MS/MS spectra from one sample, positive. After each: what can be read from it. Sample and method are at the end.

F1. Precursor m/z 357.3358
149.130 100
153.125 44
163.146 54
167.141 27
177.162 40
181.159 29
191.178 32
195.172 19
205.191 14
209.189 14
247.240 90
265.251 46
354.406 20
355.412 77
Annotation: Ion C22H45O3+, likely [M+H]+ of C22H44O3; structure open. Class: Fatty Acyls. Estimated probability 0.97. Observed at 5.4 min.

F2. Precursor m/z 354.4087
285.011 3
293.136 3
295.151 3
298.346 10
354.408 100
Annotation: Composition C24H52N+; not identified further. Class: Organonitrogen compounds. Estimated probability 0.92. Observed at 7.5 min.

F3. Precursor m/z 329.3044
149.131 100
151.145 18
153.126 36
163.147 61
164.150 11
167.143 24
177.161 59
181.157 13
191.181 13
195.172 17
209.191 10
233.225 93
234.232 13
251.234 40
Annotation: Ion C20H41O3+, likely [M+H]+ of C20H40O3; structure open. Class: Fatty Acyls. Estimated probability 0.99. Observed at 5.5 min.

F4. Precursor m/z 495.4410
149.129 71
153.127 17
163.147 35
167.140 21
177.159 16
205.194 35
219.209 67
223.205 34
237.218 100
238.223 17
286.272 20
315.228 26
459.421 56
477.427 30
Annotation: Composition C31H59O4+; not identified further. Estimated probability 1.00. Observed at 7.0 min.

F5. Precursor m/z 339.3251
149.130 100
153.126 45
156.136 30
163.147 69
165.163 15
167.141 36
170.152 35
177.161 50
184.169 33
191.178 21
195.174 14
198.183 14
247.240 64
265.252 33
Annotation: Ion C22H43O2+, likely [M+H]+ of C22H42O2; structure open. Class: Fatty Acyls. Estimated probability 0.94. Observed at 5.4 min.

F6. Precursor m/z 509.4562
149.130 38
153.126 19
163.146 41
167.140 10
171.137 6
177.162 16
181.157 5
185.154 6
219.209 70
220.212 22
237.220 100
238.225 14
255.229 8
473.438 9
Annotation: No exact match. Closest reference: FA 16:1 ester of 3-hydroxydecanoic acid ([M+H]+ 425.3625), shifted by +84.0939 (+C6H12). 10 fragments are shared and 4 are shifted. Formula C32H60O4, [M+H]+. The scaffold is a hypothesis. Observed at 4.3 min.

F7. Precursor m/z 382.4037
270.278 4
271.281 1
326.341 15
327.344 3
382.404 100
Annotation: Ion C25H52NO+, likely [M+H]+ of C25H51NO; structure open. Estimated probability 0.94. Observed at 7.1 min.

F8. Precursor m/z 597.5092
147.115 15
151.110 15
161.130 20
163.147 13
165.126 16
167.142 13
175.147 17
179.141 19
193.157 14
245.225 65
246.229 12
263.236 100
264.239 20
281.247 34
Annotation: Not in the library, but it fragments like *OC(CC=CCCCCCCCC(=O)O)CCCCCC with * = one 18:1 acyl chain offset by +34.0055 = +H2O2. 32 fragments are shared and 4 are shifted. Likely C36H68O6, observed as [M+H]+. Suggests two hydroxyls across a double bond. Treat the relationship as a lead only. Observed at 2.9 min.

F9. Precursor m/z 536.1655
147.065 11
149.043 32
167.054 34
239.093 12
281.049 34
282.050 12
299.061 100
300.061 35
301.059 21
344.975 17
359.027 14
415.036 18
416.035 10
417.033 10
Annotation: Unassigned. Observed at 7.2 min.

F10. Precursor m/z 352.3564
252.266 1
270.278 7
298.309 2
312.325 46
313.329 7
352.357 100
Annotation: Composition C23H46NO+; not identified further. Estimated probability 0.94. Observed at 6.5 min.

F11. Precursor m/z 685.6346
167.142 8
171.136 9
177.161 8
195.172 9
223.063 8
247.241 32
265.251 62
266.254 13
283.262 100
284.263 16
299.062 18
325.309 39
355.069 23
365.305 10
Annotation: Composition C42H85O6+; not identified further. Class: Fatty Acyls. Estimated probability 0.91. Observed at 5.1 min.

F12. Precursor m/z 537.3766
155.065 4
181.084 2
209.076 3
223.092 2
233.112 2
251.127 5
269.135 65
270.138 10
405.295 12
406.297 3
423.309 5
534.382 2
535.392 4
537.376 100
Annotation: Ion C29H54NaO7+, likely [M+Na]+ of C29H54O7; structure open. Estimated probability 0.95. Observed at 5.5 min.

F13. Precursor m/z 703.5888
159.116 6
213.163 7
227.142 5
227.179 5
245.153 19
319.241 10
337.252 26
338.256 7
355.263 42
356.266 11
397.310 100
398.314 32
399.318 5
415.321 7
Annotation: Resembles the [M+H]+ spectrum of cholic acid-C17:0 (CCCCCCCCCCCCCCCCC(=O)OC1CCC2(C)C(C1)CC(O)C1C2CC(O)C2(C)C(C(C)CCC(=O)O)CCC12, m/z 661.5402); the precursor differs by +C3H6. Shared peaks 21, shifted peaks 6. That gives C44H78O6 ([M+H]+). Reads as C3H6 more (longer chain). The link is tentative. Observed at 7.7 min.

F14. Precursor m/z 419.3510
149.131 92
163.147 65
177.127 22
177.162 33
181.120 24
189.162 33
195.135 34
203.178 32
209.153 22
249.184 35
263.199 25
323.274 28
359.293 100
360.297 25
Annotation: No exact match. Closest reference: Lithocholic acid, CC(CCC(=O)O)C1CCC2C3CCC4CC(O)CCC4(C)C3CCC12C ([M+H]+ 377.3050), shifted by +42.0470 (+C3H6). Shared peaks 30, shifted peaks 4. Ion C27H47O3+, neutral C27H46O3. The link is tentative. Observed at 5.2 min.

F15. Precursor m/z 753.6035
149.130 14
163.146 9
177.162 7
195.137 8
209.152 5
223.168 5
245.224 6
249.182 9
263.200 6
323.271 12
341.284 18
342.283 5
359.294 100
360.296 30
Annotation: Composition C48H81O6+; not identified further. Class: Steroids and steroid derivatives. Estimated probability 1.00. Observed at 3.1 min.

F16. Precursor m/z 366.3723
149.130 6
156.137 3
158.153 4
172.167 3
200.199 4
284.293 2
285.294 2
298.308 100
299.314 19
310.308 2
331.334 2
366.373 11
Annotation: Ion C24H48NO+, likely [M+H]+ of C24H47NO; structure open. Estimated probability 0.89. Observed at 6.5 min.
Structure candidates for C24H47NO [M+H]+, most likely first: CCCCCCCCCCCCCCCCCCC(=O)NC1CCCC1 (in silico): 15% | amylamine-C19:1, CCCCCCCCC=CCCCCCCCCC(=O)NCCCCC: 9% | none of these: 76%

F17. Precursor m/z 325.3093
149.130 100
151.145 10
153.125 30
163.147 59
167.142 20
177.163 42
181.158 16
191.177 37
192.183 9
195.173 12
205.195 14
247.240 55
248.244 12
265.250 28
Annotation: Ion C21H41O2+, likely [M+H]+ of C21H40O2; structure open. Estimated probability 0.91. Observed at 5.1 min.

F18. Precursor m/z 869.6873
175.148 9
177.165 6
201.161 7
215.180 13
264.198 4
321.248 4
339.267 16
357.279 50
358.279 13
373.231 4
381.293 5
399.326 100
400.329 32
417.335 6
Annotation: Composition C54H93O8+; not identified further. Class: Steroids and steroid derivatives. Estimated probability 0.92. Observed at 3.8 min.
Structure candidates for C27H46O4 [2M+H]+, most likely first: CC(C)OC(=O)CCC(C)C1CCC2C3C(O)CC4CC(O)CCC4(C)C3CCC12C: 18% | CC(C)OC1CC2CC(O)CCC2(C)C2CCC3(C)C(C(C)CCC(=O)O)CCC3C12: 5% | CC(C)OC(=O)CCC(C)C1CCC2C3CC(O)C4CC(O)CCC4(C)C3CCC12C (in silico): 3% | none of these: 74%

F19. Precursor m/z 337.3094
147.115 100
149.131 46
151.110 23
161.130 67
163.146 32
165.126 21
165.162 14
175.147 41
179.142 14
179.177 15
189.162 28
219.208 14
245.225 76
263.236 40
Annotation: Ion C22H41O2+, likely [M+H]+ of C22H40O2; structure open. Class: Fatty Acyls. Estimated probability 0.97. Observed at 5.0 min.

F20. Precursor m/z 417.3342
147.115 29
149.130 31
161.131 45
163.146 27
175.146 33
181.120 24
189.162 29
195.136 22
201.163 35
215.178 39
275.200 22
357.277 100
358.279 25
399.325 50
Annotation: Level 3: related to the [M+H-H2O]+ ion of Hyodeoxycholic acid, CC(CCC(=O)O)C1CCC2C3CC(O)C4CC(O)CCC4(C)C3CCC12C, with +C3H6 (+42.0470 Da). 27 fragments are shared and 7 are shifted. Ion formula C27H45O3+. Treat the relationship as a lead only. Observed at 3.7 min.

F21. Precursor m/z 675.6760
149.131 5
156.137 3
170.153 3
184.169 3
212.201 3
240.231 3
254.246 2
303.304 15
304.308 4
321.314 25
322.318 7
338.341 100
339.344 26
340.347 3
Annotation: Composition C44H87N2O2+; not identified further. Class: Fatty Acyls. Estimated probability 1.00. Observed at 5.8 min.

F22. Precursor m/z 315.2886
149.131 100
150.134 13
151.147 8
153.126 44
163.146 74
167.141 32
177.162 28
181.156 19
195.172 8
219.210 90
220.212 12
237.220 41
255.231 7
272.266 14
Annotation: Ion C19H39O3+, likely [M+H]+ of C19H38O3; structure open. Class: Fatty Acyls. Estimated probability 0.91. Observed at 5.1 min.

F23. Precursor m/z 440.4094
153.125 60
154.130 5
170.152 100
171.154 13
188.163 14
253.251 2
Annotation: Composition C27H54NO3+; not identified further. Estimated probability 0.93. Observed at 6.5 min.

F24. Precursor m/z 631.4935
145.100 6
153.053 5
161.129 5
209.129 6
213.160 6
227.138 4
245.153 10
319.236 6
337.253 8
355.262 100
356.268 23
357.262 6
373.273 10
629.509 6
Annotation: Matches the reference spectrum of *OC1CCC2(C)C(C1)CC(O)C1C2CC(O)C2(C)C(C(C)CCC(=O)O)CCC12 with * = one 15:1 acyl chain: C39H66O6, ion [M+H]+. Observed at 5.7 min.

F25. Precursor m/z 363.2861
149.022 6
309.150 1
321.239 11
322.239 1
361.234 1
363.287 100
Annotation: Ion C21H40NaO3+, likely [M+Na]+ of C21H40O3; structure open. Class: Fatty Acyls. Estimated probability 0.95. Observed at 5.2 min.

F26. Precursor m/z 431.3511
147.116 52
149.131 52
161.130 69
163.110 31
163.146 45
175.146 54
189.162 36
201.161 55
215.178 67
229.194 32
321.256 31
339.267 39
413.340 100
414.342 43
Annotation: Level 3: related to the [M+H-H2O]+ ion of a known compound, COC(=O)CCC(C)C1CCC2C3C(O)CC4CC(O)CCC4(C)C3CCC12C, with +C3H6 (+42.0470 Da). 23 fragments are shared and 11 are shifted. That gives C28H47O3+. The link is tentative. Observed at 4.2 min.

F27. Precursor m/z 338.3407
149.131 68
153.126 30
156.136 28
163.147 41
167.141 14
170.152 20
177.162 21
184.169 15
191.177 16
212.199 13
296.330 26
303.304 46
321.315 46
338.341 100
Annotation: [M+H]+ of FA 22:1 amide, C22H43NO; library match, given at the level the spectrum supports. Observed at 5.8 min.

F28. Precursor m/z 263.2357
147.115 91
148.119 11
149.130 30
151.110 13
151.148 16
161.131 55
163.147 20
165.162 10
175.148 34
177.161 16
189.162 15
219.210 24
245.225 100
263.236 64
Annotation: Composition C18H31O+; not identified further. Estimated probability 1.00. Observed at 4.7 min.

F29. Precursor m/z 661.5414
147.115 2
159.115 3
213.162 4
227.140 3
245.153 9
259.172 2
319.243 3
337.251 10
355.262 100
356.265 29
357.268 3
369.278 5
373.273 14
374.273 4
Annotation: C41H72O6, seen as [M+H]+. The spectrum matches cholic acid-C17:0, CCCCCCCCCCCCCCCCC(=O)OC1CCC2(C)C(C1)CC(O)C1C2CC(O)C2(C)C(C(C)CCC(=O)O)CCC12 (MSI level 2). Chain, branch and double-bond positions are not determined. Observed at 6.6 min.

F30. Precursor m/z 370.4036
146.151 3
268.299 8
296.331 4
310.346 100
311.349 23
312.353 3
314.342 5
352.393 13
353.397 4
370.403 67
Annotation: Ion C24H52NO+, likely [M+H]+ of C24H51NO; structure open. Class: Organonitrogen compounds. Estimated probability 0.87. Observed at 4.5 min.
Structure candidates for C24H51NO [M+H]+, most likely first: N,N-dibutylhexadecan-1-amine oxide, CCCCCCCCCCCCCCCC[N+]([O-])(CCCC)CCCC: 36% | 4-(didecylamino)butan-2-ol, CCCCCCCCCCN(CCCCCCCCCC)CCC(C)O: 3% | none of these: 61%

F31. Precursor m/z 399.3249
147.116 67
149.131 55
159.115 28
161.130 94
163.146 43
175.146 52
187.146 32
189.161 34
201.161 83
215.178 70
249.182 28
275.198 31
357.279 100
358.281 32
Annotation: Ion formula probably C27H43O2+. Estimated probability 0.78. Observed at 3.8 min.

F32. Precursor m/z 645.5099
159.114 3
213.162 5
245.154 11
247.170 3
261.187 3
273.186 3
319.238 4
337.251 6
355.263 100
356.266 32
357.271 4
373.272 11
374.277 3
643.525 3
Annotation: Ion C40H69O6+, likely [M+H]+ of C40H68O6; structure open. Class: Steroids and steroid derivatives. Estimated probability 0.93. Observed at 6.0 min.
Structure candidates for C40H68O6 [M+H]+, most likely first: CCCCCC=CCCCCCCCCC(=O)OC1CCC2(C)C(C1)CC(O)C1C2CC(O)C2(C)C(C(C)CCC(=O)O)CCC12 (in silico): 17% | none of these: 83%

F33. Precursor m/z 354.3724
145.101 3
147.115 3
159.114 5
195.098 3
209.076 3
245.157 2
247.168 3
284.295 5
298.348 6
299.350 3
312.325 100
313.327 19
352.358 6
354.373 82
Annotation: Ion C23H48NO+, likely [M+H]+ of C23H47NO; structure open. Estimated probability 0.92. Observed at 6.6 min.
Structure candidates for C23H47NO [M+H]+, most likely first: N,N-dimethylhenicosanamide, CCCCCCCCCCCCCCCCCCCCC(=O)N(C)C: 12% | N-propan-2-ylicosanamide, CCCCCCCCCCCCCCCCCCCC(=O)NC(C)C: 4% | none of these: 84%

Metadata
Mass spectrometer: maXis
Preparation in this study: Chemically synthesized acyl ester mixtures; LC-MS/MS on Bruker maXis HD Q-ToF, Kinetex polar C18 column, water/acetonitrile with 0.1% formic acid gradient, positive mode.
This injection: run type: standard; method: LC-MS/MS, maXis Q-ToF, positive mode; material: synthetic acyl ester mixture with fatty acid C17:0
Data set: Synthetic mixtures of acyl esters
Tags: acyl esters, lipid
MassIVE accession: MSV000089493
